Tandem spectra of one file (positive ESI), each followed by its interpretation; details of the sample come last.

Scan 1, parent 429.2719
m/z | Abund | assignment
203.103 | 100.0 | C8H15N2O4+
70.066 | 93.8 | C4H8N+
86.097 | 41.2 | C5H12N+
197.129 | 13.4 | C10H17N2O2+
199.181 | 13.1 | C11H23N2O+
183.150 | 12.2 | C10H19N2O+
211.145 | 12.1 | C11H19N2O2+
429.271 | 11.9 | precursor
169.134 | 8.9 | C9H17N2O+
72.082 | 8.9 | C4H10N+
Which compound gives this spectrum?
C20H37N4O6+; most likely C20H36N4O6 as [M+H]+. No structure assigned. Class: Polypeptides. Observed at 311 s.
Chance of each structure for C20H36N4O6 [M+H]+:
CC(C)CC(N)C(=O)NC(CC(C)C)C(=O)N1CCCC1C(=O)NC(CO)C(=O)O (in silico): 5%
CCC(C)C(NC(=O)C(N)CC(C)C)C(=O)N1CCCC1C(=O)NC(CO)C(=O)O (in silico): 5%
CCC(C)C(N)C(=O)NC(C(=O)N1CCCC1C(=O)NC(CO)C(=O)O)C(C)CC (in silico): 3%
not listed: 87%

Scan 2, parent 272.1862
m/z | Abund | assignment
58.066 | 100.0 | C3H8N+
272.186 | 93.5 | precursor
123.117 | 26.6 | C9H15+
81.071 | 10.8 | C6H9+
84.082 | 9.3 | C5H10N+
140.144 | 8.0 | C9H18N+
115.040 | 6.8 | C5H7O3+
70.066 | 4.8 | C4H8N+
254.176 | 3.0 | 
133.050 | 1.4 | 
Annotation?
C14H26NO4+; most likely C14H25NO4 as [M+H]+. No structure assigned. Class: Fatty Acyls. Observed at 314 s.
Chance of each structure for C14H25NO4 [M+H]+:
COC(=O)CCC(=O)OC1CC(C)(C)NC(C)(C)C1: 25%
CC1(C)CC(OC(=O)CCCC(=O)O)CC(C)(C)N1: 23%
CC(CC(=O)OC1CC(C)(C)NC(C)(C)C1)C(=O)O: 4%
not listed: 48%

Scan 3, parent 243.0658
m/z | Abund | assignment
197.060 | 100.0 | C13H9O2+
243.066 | 97.6 | precursor
225.055 | 32.1 | C14H9O3+
215.071 | 23.5 | C13H11O3+
153.070 | 8.9 | C12H9+
86.097 | 7.6 | 
84.045 | 4.7 | 
169.065 | 4.7 | C12H9O+
197.129 | 4.5 | 
105.034 | 4.1 | C7H5O+
What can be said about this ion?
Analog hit: 1-Hydroxyanthraquinone | O=C1c2ccccc2C(=O)c2c(O)cccc21 | [M+H]+ | delta +18.0106 | +H2O. Ion formula C14H11O4+. The link is tentative. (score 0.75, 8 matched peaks). Observed at 315 s.

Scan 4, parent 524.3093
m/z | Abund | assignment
314.172 | 100.0 | C14H24N3O5+
70.066 | 52.5 | C4H8N+
217.119 | 42.8 | C9H17N2O4+
183.150 | 10.5 | C10H19N2O+
211.145 | 9.2 | C11H19N2O2+
524.310 | 7.9 | precursor
98.061 | 5.3 | C5H8NO+
120.081 | 5.3 | C8H10N+
126.056 | 5.0 | C6H8NO2+
86.097 | 2.4 | 
Which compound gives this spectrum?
C25H42N5O7+; most likely C25H41N5O7 as [M+H]+. No structure assigned. Class: Polypeptides. Observed at 319 s.
Chance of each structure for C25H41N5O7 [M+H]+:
CCC(C)C(NC(=O)C1CCCN1)C(=O)N1CCCC1C(=O)N1CCCC1C(=O)NC(C(=O)O)C(C)O (in silico): 13%
not listed: 87%

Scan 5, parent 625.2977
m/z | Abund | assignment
625.297 | 100.0 | precursor
497.239 | 24.9 | C24H34N4NaO6+
400.185 | 13.5 | 
354.180 | 10.2 | 
70.066 | 6.1 | C4H8N+
580.276 | 6.1 | C28H39N5NaO7+
608.267 | 4.3 | 
382.175 | 3.8 | 
360.319 | 3.0 | 
201.778 | 2.9 | 
What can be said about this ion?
C29H42N6NaO8+; most likely C29H42N6O8 as [M+Na]+. No structure assigned. Observed at 319 s.

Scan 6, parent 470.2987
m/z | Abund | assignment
70.066 | 100.0 | C4H8N+
183.150 | 57.2 | C10H19N2O+
211.145 | 57.1 | C11H19N2O2+
147.077 | 55.1 | C5H11N2O3+
470.299 | 53.1 | precursor
86.097 | 44.6 | C5H12N+
357.214 | 28.1 | C16H29N4O5+
130.050 | 15.2 | C5H8NO3+
260.161 | 13.6 | C11H22N3O4+
244.130 | 12.9 | C10H18N3O4+
Identity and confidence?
C22H40N5O6+; most likely C22H39N5O6 as [M+H]+. No structure assigned. Class: Polypeptides. Observed at 321 s.

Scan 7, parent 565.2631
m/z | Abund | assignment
217.119 | 100.0 | C9H17N2O4+
70.066 | 88.0 | C4H8N+
207.113 | 55.2 | C11H15N2O2+
87.056 | 47.5 | C3H7N2O+
297.109 | 18.4 | C13H17N2O6+
235.108 | 17.1 | C12H15N2O3+
120.081 | 15.6 | C8H10N+
331.161 | 14.5 | 
199.108 | 9.5 | C9H15N2O3+
349.152 | 9.4 | C16H21N4O5+
What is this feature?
C25H37N6O9+; most likely C25H36N6O9 as [M+H]+. No structure assigned. Class: Polypeptides. Observed at 323 s.
Chance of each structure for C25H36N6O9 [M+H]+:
CC(O)C(NC(=O)C1CCCN1C(=O)C(CC(N)=O)NC(=O)C(Cc1ccccc1)NC(=O)C(N)CO)C(=O)O (in silico): 19%
not listed: 81%

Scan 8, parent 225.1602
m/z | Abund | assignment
148.113 | 100.0 | C10H14N+
193.134 | 42.9 | C11H17N2O+
225.160 | 18.1 | precursor
86.097 | 11.0 | C5H12N+
179.002 | 10.5 | 
165.139 | 7.5 | C10H17N2+
197.013 | 7.4 | 
84.082 | 7.1 | C5H10N+
207.024 | 6.2 | 
84.045 | 2.7 | 
What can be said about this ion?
Composition C12H21N2O2+; not identified further. Observed at 325 s.

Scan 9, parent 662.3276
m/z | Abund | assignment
244.130 | 100.0 | C10H18N3O4+
306.120 | 54.3 | 
249.099 | 50.0 | C11H13N4O3+
391.210 | 27.5 | C18H27N6O4+
70.066 | 24.3 | C4H8N+
662.327 | 22.9 | precursor
147.077 | 21.4 | C5H11N2O3+
221.104 | 20.5 | C10H13N4O2+
419.205 | 18.3 | 
223.083 | 6.6 | C9H11N4O3+
Which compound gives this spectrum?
C29H44N9O9+; most likely C29H43N9O9 as [M+H]+. No structure assigned. Class: Polypeptides. Observed at 328 s.
Chance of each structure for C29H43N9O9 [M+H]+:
CC(C)CC(NC(=O)CNC(=O)C(Cc1cnc[nH]1)NC(=O)C1CCC(=O)N1)C(=O)N1CCCC1C(=O)NC(CCC(N)=O)C(=O)O (in silico): 12%
CCC(C)C(NC(=O)CNC(=O)C(Cc1cnc[nH]1)NC(=O)C1CCC(=O)N1)C(=O)N1CCCC1C(=O)NC(CCC(N)=O)C(=O)O (in silico): 9%
not listed: 79%

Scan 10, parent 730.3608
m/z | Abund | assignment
70.066 | 100.0 | C4H8N+
244.166 | 65.8 | C11H22N3O3+
217.134 | 29.7 | C13H17N2O+
730.362 | 28.1 | precursor
226.155 | 18.8 | C11H20N3O2+
84.081 | 9.1 | C5H10N+
147.113 | 7.3 | C6H15N2O2+
340.134 | 6.9 | 
129.103 | 6.4 | C6H13N2O+
556.877 | 5.8 | 
Which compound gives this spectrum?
C35H52N7O8S+; most likely C35H51N7O8S as [M+H]+. No structure assigned. Class: Carboxylic acids and derivatives. Observed at 328 s.

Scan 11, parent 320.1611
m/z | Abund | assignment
127.087 | 100.0 | C6H11N2O+
70.066 | 90.5 | C4H8N+
155.082 | 61.9 | C7H11N2O2+
263.140 | 18.2 | C14H19N2O3+
320.161 | 14.6 | precursor
120.081 | 10.9 | C8H10N+
173.093 | 6.0 | C7H13N2O3+
303.133 | 4.6 | 
166.087 | 4.2 | C9H12NO2+
86.097 | 3.5 | 
Identity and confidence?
Composition C16H22N3O4+; not identified further. May be an in-source fragment. Observed at 330 s.

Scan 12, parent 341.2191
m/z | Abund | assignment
70.066 | 100.0 | C4H8N+
244.130 | 27.6 | C10H18N3O4+
129.103 | 20.1 | C6H13N2O+
86.097 | 17.0 | C5H12N+
84.082 | 13.0 | C5H10N+
147.077 | 10.9 | C5H11N2O3+
341.219 | 10.8 | precursor
183.150 | 10.3 | C10H19N2O+
74.061 | 8.3 | C3H8NO+
72.082 | 7.5 | C4H10N+
Which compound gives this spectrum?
C16H29N4O4+; most likely C16H28N4O4 as [M+H]+. No structure assigned. Observed at 333 s.

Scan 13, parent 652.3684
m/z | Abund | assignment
314.172 | 100.0 | C14H24N3O5+
70.066 | 85.4 | C4H8N+
244.130 | 67.9 | C10H18N3O4+
217.119 | 39.5 | C9H17N2O4+
86.097 | 24.4 | C5H12N+
339.203 | 22.3 | 
208.109 | 18.5 | C10H14N3O2+
634.356 | 16.5 | 
147.077 | 14.1 | C5H11N2O3+
276.172 | 13.9 | C15H22N3O2+
Best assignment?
C30H50N7O9+; most likely C30H49N7O9 as [M+H]+. No structure assigned. Class: Polypeptides. Observed at 334 s.

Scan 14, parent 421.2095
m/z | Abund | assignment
70.066 | 100.0 | C4H8N+
141.103 | 33.3 | C7H13N2O+
169.098 | 26.7 | C8H13N2O2+
185.093 | 16.4 | C8H13N2O3+
350.172 | 15.6 | C17H24N3O5+
421.209 | 14.1 | precursor
253.119 | 13.9 | C12H17N2O4+
166.087 | 11.1 | C9H12NO2+
256.130 | 9.8 | C11H18N3O4+
235.108 | 9.0 | C12H15N2O3+
What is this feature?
C20H29N4O6+; most likely C20H28N4O6 as [M+H]+. No structure assigned. Class: Polypeptides. Observed at 335 s.
Chance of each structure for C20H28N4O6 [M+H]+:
CC(N)C(=O)N1CCCC1C(=O)NC(CO)C(=O)NC(Cc1ccccc1)C(=O)O (in silico): 22%
not listed: 78%

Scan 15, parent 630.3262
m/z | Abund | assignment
244.130 | 100.0 | C10H18N3O4+
147.077 | 36.2 | C5H11N2O3+
630.327 | 26.1 | precursor
70.066 | 23.0 | C4H8N+
129.103 | 12.9 | C6H13N2O+
391.198 | 7.2 | C19H27N4O5+
130.050 | 6.3 | C5H8NO3+
387.203 | 5.9 | 
84.081 | 5.6 | C5H10N+
120.082 | 5.5 | C8H10N+
What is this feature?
C30H44N7O8+; most likely C30H43N7O8 as [M+H]+. No structure assigned. Class: Polypeptides. Observed at 336 s.
Chance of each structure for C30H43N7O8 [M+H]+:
NCCCCC(NC(=O)C1CCC(=O)N1)C(=O)NC(Cc1ccccc1)C(=O)N1CCCC1C(=O)NC(CCC(N)=O)C(=O)O (in silico): 23%
not listed: 77%

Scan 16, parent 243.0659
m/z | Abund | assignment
197.060 | 100.0 | C13H9O2+
243.066 | 63.1 | precursor
225.055 | 28.3 | C14H9O3+
215.071 | 25.0 | C13H11O3+
153.070 | 11.4 | C12H9+
169.065 | 6.0 | C12H9O+
105.034 | 4.4 | C7H5O+
86.097 | 3.5 | 
152.063 | 3.2 | 
187.076 | 2.7 | C12H11O2+
Annotation?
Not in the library, but it fragments like 1-Hydroxyanthraquinone (O=C1c2ccccc2C(=O)c2c(O)cccc21) offset by +18.0106 = +H2O. That gives C14H11O4+. The link is tentative. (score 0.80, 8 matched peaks). Observed at 336 s.

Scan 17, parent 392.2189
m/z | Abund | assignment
70.066 | 100.0 | C4H8N+
86.097 | 36.5 | C5H12N+
183.150 | 28.0 | C10H19N2O+
279.135 | 22.0 | C14H19N2O4+
147.077 | 19.0 | C5H11N2O3+
200.140 | 17.1 | C9H18N3O2+
130.050 | 13.6 | C5H8NO3+
211.144 | 12.6 | C11H19N2O2+
245.134 | 12.0 | C19H17+
244.130 | 10.4 | C10H18N3O4+
Identity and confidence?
C20H30N3O5+; most likely C20H29N3O5 as [M+H]+. No structure assigned. Class: Carboxylic acids and derivatives. Observed at 338 s.

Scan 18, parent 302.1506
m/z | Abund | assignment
130.066 | 100.0 | C9H8N+
159.092 | 65.8 | C10H11N2+
70.066 | 39.3 | C4H8N+
285.124 | 27.5 | C16H17N2O3+
170.061 | 17.9 | C11H8NO+
114.056 | 15.3 | C5H8NO2+
132.081 | 12.3 | C9H10N+
116.071 | 11.9 | C5H10NO2+
144.081 | 7.7 | C10H10N+
302.150 | 7.5 | precursor
What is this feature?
Composition C16H20N3O3+; not identified further. Class: Carboxylic acids and derivatives. May be an in-source fragment. Observed at 338 s.

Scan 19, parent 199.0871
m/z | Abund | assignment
181.077 | 100.0 | C12H9N2+
199.087 | 84.4 | precursor
185.020 | 13.1 | 
139.039 | 10.8 | 
102.969 | 7.3 | 
120.979 | 4.7 | 
74.097 | 3.0 | 
111.045 | 2.7 | 
98.976 | 2.6 | 
154.066 | 2.2 | 
Annotation?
C12H11N2O+; most likely C12H10N2O as [M+H]+. No structure assigned. Observed at 341 s.

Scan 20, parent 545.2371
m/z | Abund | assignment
70.066 | 100.0 | C4H8N+
125.072 | 49.6 | C6H9N2O+
284.140 | 42.3 | C16H18N3O2+
256.145 | 39.1 | C15H18N3O+
545.235 | 36.2 | precursor
159.092 | 21.2 | C10H11N2+
399.168 | 11.1 | C20H23N4O5+
147.077 | 10.6 | C5H11N2O3+
262.104 | 7.6 | C9H16N3O6+
130.066 | 7.1 | C9H8N+
Annotation?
C25H33N6O8+; most likely C25H32N6O8 as [M+H]+. No structure assigned. Class: Polypeptides. Observed at 341 s.
Chance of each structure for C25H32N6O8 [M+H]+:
NC(=O)CCC(NC(=O)C(CC(=O)O)NC(=O)C(Cc1c[nH]c2ccccc12)NC(=O)C1CCCN1)C(=O)O (in silico): 22%
not listed: 78%

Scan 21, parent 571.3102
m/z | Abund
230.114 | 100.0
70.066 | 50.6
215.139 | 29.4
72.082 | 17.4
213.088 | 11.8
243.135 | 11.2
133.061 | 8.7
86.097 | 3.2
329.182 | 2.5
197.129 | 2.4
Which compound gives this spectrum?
No confident match or formula. Observed at 342 s.

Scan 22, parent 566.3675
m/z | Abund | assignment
226.119 | 100.0 | C10H16N3O3+
339.204 | 56.7 | C16H27N4O4+
70.066 | 45.7 | C4H8N+
129.103 | 18.2 | C6H13N2O+
422.276 | 17.1 | 
84.081 | 16.9 | C5H10N+
115.087 | 16.0 | C5H11N2O+
538.373 | 16.0 | C26H48N7O5+
566.368 | 14.9 | precursor
549.342 | 13.7 | C27H45N6O6+
What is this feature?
C27H48N7O6+; most likely C27H47N7O6 as [M+H]+. No structure assigned. Class: Carboxylic acids and derivatives. Observed at 343 s.

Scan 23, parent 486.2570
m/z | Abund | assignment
70.066 | 100.0 | C4H8N+
226.119 | 87.2 | C10H16N3O3+
115.087 | 34.7 | C5H11N2O+
486.258 | 26.5 | precursor
198.124 | 19.1 | C9H16N3O2+
339.203 | 15.8 | 
148.061 | 11.5 | C5H10NO4+
86.097 | 8.2 | C5H12N+
197.129 | 6.1 | C10H17N2O2+
84.045 | 5.6 | C4H6NO+
What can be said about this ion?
C21H36N5O8+; most likely C21H35N5O8 as [M+H]+. No structure assigned. Class: Polypeptides. Observed at 343 s.
Chance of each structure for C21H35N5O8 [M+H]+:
CC(C)CC(NC(=O)C(CCC(N)=O)NC(=O)C1CCCN1)C(=O)NC(CCC(=O)O)C(=O)O (in silico): 8%
CCC(C)C(NC(=O)C(CCC(N)=O)NC(=O)C1CCCN1)C(=O)NC(CCC(=O)O)C(=O)O (in silico): 6%
not listed: 86%

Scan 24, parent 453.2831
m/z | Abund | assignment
226.119 | 100.0 | C10H16N3O3+
70.066 | 77.7 | C4H8N+
209.129 | 56.6 | C11H17N2O2+
84.081 | 47.7 | C5H10N+
129.103 | 46.0 | C6H13N2O+
153.139 | 43.5 | C9H17N2+
181.134 | 37.1 | C10H17N2O+
338.172 | 34.0 | C16H24N3O5+
115.087 | 31.7 | C5H11N2O+
453.282 | 17.8 | precursor
Best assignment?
C21H37N6O5+; most likely C21H36N6O5 as [M+H]+. No structure assigned. Class: Carboxylic acids and derivatives. Observed at 344 s.

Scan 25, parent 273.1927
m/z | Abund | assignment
273.193 | 100.0 | precursor
158.093 | 28.0 | C6H12N3O2+
175.119 | 23.1 | C6H15N4O2+
70.066 | 15.9 | C4H8N+
256.166 | 15.8 | C12H22N3O3+
214.144 | 12.8 | C11H20NO3+
116.071 | 10.4 | C5H10NO2+
255.113 | 10.2 | 
115.087 | 9.1 | C5H11N2O+
237.103 | 7.4 | 
Best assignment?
C12H25N4O3+; most likely C12H24N4O3 as [M+H]+. No structure assigned. Class: Carboxylic acids and derivatives. Observed at 344 s.

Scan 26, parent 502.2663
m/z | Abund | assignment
70.066 | 100.0 | C4H8N+
387.204 | 84.6 | C20H27N4O4+
129.103 | 73.2 | C6H13N2O+
84.082 | 65.1 | C5H10N+
116.071 | 56.6 | C5H10NO2+
120.081 | 54.2 | C8H10N+
369.193 | 52.2 | C20H25N4O3+
263.139 | 48.5 | C14H19N2O3+
240.135 | 42.4 | C11H18N3O3+
502.270 | 28.7 | precursor
Which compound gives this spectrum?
C25H36N5O6+; most likely C25H35N5O6 as [M+H]+. No structure assigned. Observed at 346 s.
Chance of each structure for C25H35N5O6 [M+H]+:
NCCCCC(NC(=O)C1CCC(=O)N1)C(=O)NC(Cc1ccccc1)C(=O)N1CCCC1C(=O)O (in silico): 20%
not listed: 80%

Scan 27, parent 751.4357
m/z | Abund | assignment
413.240 | 100.0 | 
70.066 | 79.5 | C4H8N+
208.109 | 21.7 | C10H14N3O2+
199.108 | 18.3 | C9H15N2O3+
316.187 | 16.9 | C14H26N3O5+
86.097 | 15.9 | C5H12N+
314.172 | 9.0 | C14H24N3O5+
276.172 | 8.0 | C15H22N3O2+
339.204 | 7.7 | 
322.177 | 7.5 | C16H24N3O4+
Which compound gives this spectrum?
C35H59N8O10+; most likely C35H58N8O10 as [M+H]+. No structure assigned. Class: Polypeptides. Observed at 346 s.

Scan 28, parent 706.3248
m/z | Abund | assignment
428.215 | 100.0 | C18H30N5O7+
70.066 | 44.6 | C4H8N+
226.119 | 27.0 | C10H16N3O3+
331.162 | 21.3 | C13H23N4O6+
217.083 | 7.5 | C8H13N2O5+
216.099 | 5.6 | C8H14N3O4+
279.116 | 5.3 | 
251.122 | 4.5 | C13H19N2OS+
413.902 | 4.5 | 
234.110 | 4.3 | 
What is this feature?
C32H48N7O9S+; most likely C32H47N7O9S as [M+H]+. No structure assigned. Class: Polypeptides. Observed at 350 s.
Chance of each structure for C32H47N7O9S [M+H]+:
CSCCC(NC(=O)C(N)Cc1ccccc1)C(=O)N1CCCC1C(=O)N1CCCC1C(=O)NC(CCC(N)=O)C(=O)NC(CO)C(=O)O (in silico): 8%
CSCCC(N)C(=O)NC(Cc1ccccc1)C(=O)N1CCCC1C(=O)N1CCCC1C(=O)NC(CCC(N)=O)C(=O)NC(CO)C(=O)O (in silico): 4%
not listed: 88%

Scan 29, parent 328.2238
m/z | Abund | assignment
70.066 | 100.0 | C4H8N+
215.140 | 51.9 | C10H19N2O3+
229.155 | 29.6 | C11H21N2O3+
169.134 | 26.6 | C9H17N2O+
328.224 | 17.0 | precursor
197.129 | 14.1 | C10H17N2O2+
86.097 | 9.8 | C5H12N+
72.082 | 8.8 | C4H10N+
183.150 | 7.4 | C10H19N2O+
211.145 | 6.2 | C11H19N2O2+
Which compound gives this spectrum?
Composition C16H30N3O4+; not identified further. Class: Carboxylic acids and derivatives. May be an in-source fragment. Observed at 353 s.

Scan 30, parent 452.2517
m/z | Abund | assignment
224.104 | 100.0 | C10H14N3O3+
70.066 | 74.8 | C4H8N+
168.114 | 61.0 | C8H14N3O+
309.145 | 50.3 | C15H21N2O5+
229.155 | 36.6 | C11H21N2O3+
179.082 | 35.0 | C9H11N2O2+
196.109 | 29.7 | C9H14N3O2+
99.056 | 28.9 | C4H7N2O+
276.135 | 18.7 | C14H18N3O3+
452.253 | 17.1 | precursor
Identity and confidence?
C21H34N5O6+; most likely C21H33N5O6 as [M+H]+. No structure assigned. Observed at 353 s.

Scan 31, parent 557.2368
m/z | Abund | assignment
70.066 | 100.0 | C4H8N+
557.236 | 71.6 | precursor
144.081 | 51.4 | C10H10N+
171.092 | 44.6 | C11H11N2+
411.167 | 40.5 | C21H23N4O5+
296.140 | 40.1 | C17H18N3O2+
240.150 | 25.1 | C15H18N3+
199.087 | 25.0 | C12H11N2O+
147.077 | 18.4 | C5H11N2O3+
268.145 | 15.7 | C16H18N3O+
What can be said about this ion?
C26H33N6O8+; most likely C26H32N6O8 as [M+H]+. No structure assigned. Class: Carboxylic acids and derivatives. Observed at 354 s.
Chance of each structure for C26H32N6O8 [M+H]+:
NC(=O)CCC(NC(=O)C(CC(=O)O)NC(=O)C1Cc2c([nH]c3ccccc23)CN1C(=O)C1CCCN1)C(=O)O (in silico): 10%
not listed: 90%

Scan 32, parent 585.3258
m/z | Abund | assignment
70.066 | 100.0 | C4H8N+
226.119 | 54.8 | C10H16N3O3+
585.326 | 35.4 | precursor
101.072 | 25.0 | C4H9N2O+
115.087 | 21.1 | C5H11N2O+
198.124 | 16.4 | C9H16N3O2+
486.257 | 15.5 | C21H36N5O8+
358.216 | 14.5 | C23H26N4+•
197.129 | 14.2 | C10H17N2O2+
357.214 | 13.3 | 
Identity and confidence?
C26H45N6O9+; most likely C26H44N6O9 as [M+H]+. No structure assigned. Observed at 356 s.

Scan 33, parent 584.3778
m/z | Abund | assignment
357.214 | 100.0 | C16H29N4O5+
70.066 | 70.2 | C4H8N+
226.119 | 58.3 | C10H16N3O3+
584.378 | 40.5 | precursor
129.103 | 29.1 | C6H13N2O+
115.087 | 23.4 | C5H11N2O+
242.150 | 19.7 | C11H20N3O3+
340.187 | 14.9 | C16H26N3O5+
243.134 | 14.3 | C11H19N2O4+
198.125 | 13.3 | C9H16N3O2+
Which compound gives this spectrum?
C27H50N7O7+; most likely C27H49N7O7 as [M+H]+. No structure assigned. Observed at 358 s.
Chance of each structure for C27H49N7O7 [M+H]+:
CC(C)CC(NC(=O)C(CCC(N)=O)NC(=O)C1CCCN1C(=O)C(NC(=O)C(N)CCCCN)C(C)C)C(=O)O (in silico): 9%
CCC(C)C(NC(=O)C(CCC(N)=O)NC(=O)C1CCCN1C(=O)C(NC(=O)C(N)CCCCN)C(C)C)C(=O)O (in silico): 3%
not listed: 88%

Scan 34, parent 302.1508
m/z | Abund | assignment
159.092 | 100.0 | C10H11N2+
285.124 | 54.6 | C16H17N2O3+
70.066 | 51.2 | C4H8N+
116.071 | 22.1 | C5H10NO2+
170.060 | 21.9 | C11H8NO+
132.081 | 21.1 | C9H10N+
114.056 | 21.0 | C5H8NO2+
130.065 | 16.2 | C9H8N+
144.081 | 15.5 | C10H10N+
302.150 | 14.8 | precursor
What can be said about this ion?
Composition C16H20N3O3+; not identified further. Class: Carboxylic acids and derivatives. May be an in-source fragment. Observed at 359 s.

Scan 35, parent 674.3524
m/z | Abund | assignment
244.130 | 100.0 | C10H18N3O4+
70.066 | 64.8 | C4H8N+
147.077 | 21.4 | C5H11N2O3+
504.247 | 17.9 | C24H34N5O7+
233.129 | 17.2 | C13H17N2O2+
217.134 | 7.1 | C13H17N2O+
120.081 | 6.7 | C8H10N+
527.283 | 6.3 | C23H39N6O8+
227.103 | 5.9 | C10H15N2O4+
261.124 | 5.5 | C14H17N2O3+
Identity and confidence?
C32H48N7O9+; most likely C32H47N7O9 as [M+H]+. No structure assigned. Class: Carboxylic acids and derivatives. Observed at 361 s.
Chance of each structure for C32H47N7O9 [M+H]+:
CC(N)C(=O)NC(C(=O)N1CCCC1C(=O)NC(Cc1ccc(O)cc1)C(=O)N1CCCC1C(=O)NC(CCC(N)=O)C(=O)O)C(C)C: 53%
not listed: 47%

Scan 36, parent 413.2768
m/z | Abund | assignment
169.134 | 100.0 | C9H17N2O+
70.066 | 95.5 | C4H8N+
197.129 | 84.6 | C10H17N2O2+
72.082 | 30.7 | C4H10N+
217.155 | 24.1 | C10H21N2O3+
296.197 | 22.2 | C15H26N3O3+
413.277 | 19.5 | precursor
86.097 | 6.5 | C5H12N+
199.145 | 4.7 | C10H19N2O2+
269.040 | 4.3 | 
Which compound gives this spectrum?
C20H37N4O5+; most likely C20H36N4O5 as [M+H]+. No structure assigned. Class: Polypeptides. Observed at 364 s.
Chance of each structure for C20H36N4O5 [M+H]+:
CC(C)C(NC(=O)C(NC(=O)C(NC(=O)C1CCCN1)C(C)C)C(C)C)C(=O)O (in silico): 20%
not listed: 80%

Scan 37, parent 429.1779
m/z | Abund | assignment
70.066 | 100.0 | C4H8N+
144.081 | 61.3 | C10H10N+
171.092 | 35.2 | C11H11N2+
332.125 | 30.8 | C16H18N3O5+
429.178 | 30.6 | precursor
296.140 | 22.2 | C17H18N3O2+
199.087 | 18.9 | C12H11N2O+
315.098 | 16.4 | C16H15N2O5+
86.097 | 12.8 | C5H12N+
268.145 | 12.5 | C16H18N3O+
Annotation?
C21H25N4O6+; most likely C21H24N4O6 as [M+H]+. No structure assigned. Class: Carboxylic acids and derivatives. Observed at 365 s.
Chance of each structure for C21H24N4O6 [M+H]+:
O=C(O)CC(NC(=O)C1Cc2c([nH]c3ccccc23)CN1C(=O)C1CCCN1)C(=O)O (in silico): 22%
not listed: 78%

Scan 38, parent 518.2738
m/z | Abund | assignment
518.274 | 100.0 | precursor
70.066 | 34.3 | C4H8N+
193.109 | 14.7 | C9H13N4O+
263.139 | 14.2 | C14H19N2O3+
371.205 | 9.9 | C15H27N6O5+
112.076 | 8.6 | C6H10NO+
221.104 | 7.8 | 
112.087 | 7.4 | C5H10N3+
110.072 | 6.7 | C5H8N3+
483.237 | 6.3 | C24H31N6O5+
What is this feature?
C24H36N7O6+; most likely C24H35N7O6 as [M+H]+. No structure assigned. Class: Polypeptides. Observed at 369 s.

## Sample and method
Sample origin: Pseudomonas fluorescens
MS platform: Q Exactive
Study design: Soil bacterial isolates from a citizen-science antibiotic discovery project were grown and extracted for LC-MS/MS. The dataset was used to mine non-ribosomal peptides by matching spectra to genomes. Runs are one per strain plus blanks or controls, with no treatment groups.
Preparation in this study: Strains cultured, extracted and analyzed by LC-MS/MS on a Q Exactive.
Strain: Pf3
Title: Tiny Earth JGI strains Batch 1
